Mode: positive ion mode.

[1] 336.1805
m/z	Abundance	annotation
87.0442	12.0	C4H7O2+
118.0653	1.4	C8H8N+
119.0859	5.0	C9H11+
144.0813	0.8	C10H10N+ (loss of C8H16O5)
146.0965	5.7	C10H12N+ (loss of C8H14O5)
158.0969	1.6	C11H12N+ (loss of C7H14O5)
159.1046	1.4	C11H13N+•
160.1122	1.8	C11H14N+ (loss of C7H12O5)
188.1434	1.1	C13H18N+ (loss of C5H8O5)
190.0867	0.5	C11H12NO2+ (loss of C7H14O3)
192.1019	1.3	C11H14NO2+ (loss of C7H12O3)
204.1389	1.3	C13H18NO+ (loss of C5H8O4)
205.1104	2.4	C12H15NO2+•
230.7875	0.5
232.1333	1.2	C14H18NO2+ (loss of C4H8O3)
234.1476	0.7
244.1696	0.7	C16H22NO+ (loss of C2H4O4)
250.1441	9.8	C14H20NO3+ (loss of C4H6O2)
263.1518	0.9
290.1753	12.7	C17H24NO3+ (loss of CH2O2)
336.1810	100.0	C18H26NO5+ precursor
What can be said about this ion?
The ion is C18H26NO5+. Retention 7.8 min.

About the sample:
MS platform: Q Exactive
Method: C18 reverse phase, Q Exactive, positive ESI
Run type: blank
Data set: Lab ETNP 2017 and 2018
Keywords: DOM, marine metabolomes
